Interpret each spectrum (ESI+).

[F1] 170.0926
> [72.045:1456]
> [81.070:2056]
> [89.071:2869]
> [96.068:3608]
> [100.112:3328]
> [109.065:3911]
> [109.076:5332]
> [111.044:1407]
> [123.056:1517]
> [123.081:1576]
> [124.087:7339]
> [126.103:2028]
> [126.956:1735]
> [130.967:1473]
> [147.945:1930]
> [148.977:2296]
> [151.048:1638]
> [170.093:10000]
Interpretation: C7H12N3O2+; most likely C7H11N3O2 as [M+H]+. No structure assigned. Class: Carboxylic acids and derivatives. Estimated probability 0.95. Retention 0.4 min.
Possible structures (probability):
- 1-Methyl-L-histidine, Cn1cnc(CC(N)C(=O)O)c1 as [M+H]+ (0.27)
- 3-methylhistidine, C[n+]1c[nH]cc1CC(N)C(=O)O as [M+H]+ (0.20)
- something else (0.53)
Fragment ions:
- 170.093 C7H12N3O2+ precursor
- 126.103 C6H12N3+ loss of CO2
- 124.087 C6H10N3+ loss of CH2O2
- 123.056 C6H7N2O+ loss of CH5NO
- 111.044 C6H7O2+ loss of CH5N3
- 109.076 C6H9N2+ loss of CH3NO2
- 89.071 C3H9N2O+ loss of C4H3NO
- 81.070 C6H9+ loss of CH3N3O2
- 72.045 C3H6NO+ loss of C4H6N2O

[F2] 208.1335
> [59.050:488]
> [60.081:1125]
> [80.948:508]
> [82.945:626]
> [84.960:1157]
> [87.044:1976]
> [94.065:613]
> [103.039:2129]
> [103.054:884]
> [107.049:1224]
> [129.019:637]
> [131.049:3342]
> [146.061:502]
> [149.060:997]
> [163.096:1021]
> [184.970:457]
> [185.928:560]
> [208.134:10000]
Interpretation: Ion formula C12H18NO2+; adduct and structure open. Estimated probability 0.97. Retention 0.6 min.
Fragment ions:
- 208.134 C12H18NO2+ precursor
- 149.060 C9H9O2+ loss of C3H9N
- 146.061 C9H8NO+ loss of C3H10O
- 131.049 C9H7O+ loss of C3H11NO
- 107.049 C7H7O+ loss of C5H11NO
- 103.054 C8H7+ loss of C4H11NO2
- 94.065 C6H8N+ loss of C6H10O2
- 87.044 C4H7O2+ loss of C8H11N
- 60.081 C3H10N+ loss of C9H8O2
- 59.050 C3H7O+ loss of C9H11NO

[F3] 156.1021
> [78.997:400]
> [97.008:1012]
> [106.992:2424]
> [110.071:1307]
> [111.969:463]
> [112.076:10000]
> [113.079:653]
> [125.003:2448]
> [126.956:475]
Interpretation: Ion formula C8H14NO2+; adduct and structure open. Estimated probability 0.97. Retention 0.7 min.
Possible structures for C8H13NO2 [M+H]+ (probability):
- 2-(7-oxoazepan-2-yl)acetaldehyde, O=CCC1CCCCC(=O)N1 (0.07)
- 2-[(2S,4S)-4-methyl-6-oxopiperidin-2-yl]acetaldehyde, CC1CC(=O)NC(CC=O)C1 (0.04)
- something else (0.89)
Fragment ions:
- 112.076 C6H10NO+ loss of C2H4O

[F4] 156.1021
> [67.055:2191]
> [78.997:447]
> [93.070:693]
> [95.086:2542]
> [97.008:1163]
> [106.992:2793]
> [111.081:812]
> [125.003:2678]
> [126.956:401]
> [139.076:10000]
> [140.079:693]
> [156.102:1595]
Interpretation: Ion formula C8H14NO2+; adduct and structure open. Estimated probability 0.98. Retention 2.2 min.
Fragment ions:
- 156.102 C8H14NO2+ precursor
- 139.076 C8H11O2+ loss of NH3
- 111.081 C7H11O+ loss of CH3NO
- 95.086 C7H11+ loss of CH3NO2
- 93.070 C7H9+ loss of CH5NO2
- 67.055 C5H7+ loss of C3H7NO2

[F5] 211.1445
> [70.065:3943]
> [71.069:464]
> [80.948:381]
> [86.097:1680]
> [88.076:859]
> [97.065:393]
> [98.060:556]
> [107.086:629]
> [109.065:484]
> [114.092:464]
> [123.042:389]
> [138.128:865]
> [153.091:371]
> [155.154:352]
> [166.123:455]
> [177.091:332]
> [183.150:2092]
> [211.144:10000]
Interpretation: C11H18N2O2, [M+H]+: Cyclo(proline-leucine) or an isomer (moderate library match). CC(C)CC1N=C(O)C2CCCN2C1=O. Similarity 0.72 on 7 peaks. Retention 2.4 min.
Fragment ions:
- 211.144 C11H19N2O2+ precursor
- 183.150 C10H19N2O+ loss of CO
- 155.154 C9H19N2+ loss of C2O2
- 138.128 C9H16N+ loss of C2H3NO2
- 114.092 C6H12NO+ loss of C5H7NO
- 98.060 C5H8NO+ loss of C6H11NO
- 86.097 C5H12N+ loss of C6H7NO2
- 70.065 C4H8N+ loss of C7H11NO2

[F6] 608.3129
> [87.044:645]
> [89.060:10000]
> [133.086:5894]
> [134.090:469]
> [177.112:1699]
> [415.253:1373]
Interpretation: C24H50NO16+; most likely C24H46O16 as [M+NH4]+. No structure assigned. Class: Organooxygen compounds. Estimated probability 0.95. Retention 2.4 min.
Possible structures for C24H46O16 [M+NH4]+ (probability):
- O=C(O)C1OC(OCCOCCOCCOCCOCCOCCOCCOCCOCCO)C(O)C(O)C1O (in silico) (0.12)
- something else (0.88)
Fragment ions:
- 415.253 C18H39O10+ loss of C6H11NO6
- 177.112 C8H17O4+
- 133.086 C6H13O3+
- 89.060 C4H9O2+
- 87.044 C4H7O2+

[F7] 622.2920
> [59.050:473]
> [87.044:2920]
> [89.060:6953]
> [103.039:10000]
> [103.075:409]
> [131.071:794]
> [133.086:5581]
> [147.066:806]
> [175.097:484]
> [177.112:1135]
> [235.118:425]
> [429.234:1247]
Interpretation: C24H48NO17+; most likely C24H44O17 as [M+NH4]+. No structure assigned. Estimated probability 0.97. Retention 2.4 min.
Possible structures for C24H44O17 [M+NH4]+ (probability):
- O=C(COCCOCCOCCOCCOCCOCCOCCOCCO)OC1OC(C(=O)O)C(O)C(O)C1O (in silico) (0.14)
- something else (0.86)
Fragment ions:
- 429.234 C18H37O11+ loss of C6H11NO6
- 235.118 C10H19O6+
- 177.112 C8H17O4+
- 175.097 C8H15O4+
- 147.066 C6H11O4+
- 133.086 C6H13O3+
- 131.071 C6H11O3+
- 103.075 C5H11O2+
- 103.039 C4H7O3+
- 89.060 C4H9O2+
- 87.044 C4H7O2+
- 59.050 C3H7O+

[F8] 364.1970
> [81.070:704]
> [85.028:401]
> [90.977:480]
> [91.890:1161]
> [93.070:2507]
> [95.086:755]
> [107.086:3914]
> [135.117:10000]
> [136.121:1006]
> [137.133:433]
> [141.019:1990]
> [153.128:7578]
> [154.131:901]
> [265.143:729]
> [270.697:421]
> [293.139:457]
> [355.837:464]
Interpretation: C16H30NO8+; most likely C16H26O8 as [M+NH4]+. No structure assigned. Class: Organooxygen compounds. Estimated probability 0.98. Retention 3.0 min.
Fragment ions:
- 293.139 C16H21O5+ loss of H9NO3
- 265.143 C15H21O4+ loss of CH9NO4
- 153.128 C10H17O+
- 141.019 C6H5O4+
- 137.133 C10H17+
- 135.117 C10H15+
- 107.086 C8H11+
- 95.086 C7H11+
- 93.070 C7H9+
- 85.028 C4H5O2+
- 81.070 C6H9+

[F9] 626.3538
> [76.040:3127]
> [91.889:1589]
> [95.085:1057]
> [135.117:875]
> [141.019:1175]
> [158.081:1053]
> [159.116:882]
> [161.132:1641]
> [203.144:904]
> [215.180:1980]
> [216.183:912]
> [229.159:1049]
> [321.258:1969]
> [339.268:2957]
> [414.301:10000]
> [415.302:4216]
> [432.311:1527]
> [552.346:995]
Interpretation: C32H52NO11+; most likely C32H51NO11 as [M+H]+. No structure assigned. Estimated probability 0.92. Retention 3.9 min.
Possible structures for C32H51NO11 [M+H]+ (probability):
- Glycochenodeoxycholic acid 3-glucuronide, CC(CCC(=O)NCC(=O)O)C1CCC2C3C(O)CC4CC(OC5OC(C(=O)O)C(O)C(O)C5O)CCC4(C)C3CCC12C (0.17)
- CC(CCC(=O)NCC(=O)O)C1CCC2C3CCC4CC(OC5OC(C(=O)O)C(O)C(O)C5O)CCC4(C)C3CC(O)C12C (in silico) (0.12)
- something else (0.71)
Fragment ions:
- 432.311 C26H42NO4+ loss of C6H10O7
- 414.301 C26H40NO3+
- 339.268 C24H35O+
- 321.258 C24H33+
- 229.159 C16H21O+
- 215.180 C16H23+
- 203.144 C14H19O+
- 161.132 C12H17+
- 159.116 C12H15+
- 158.081 C7H12NO3+
- 141.019 C6H5O4+
- 135.117 C10H15+
- 95.085 C7H11+
- 76.040 C2H6NO2+

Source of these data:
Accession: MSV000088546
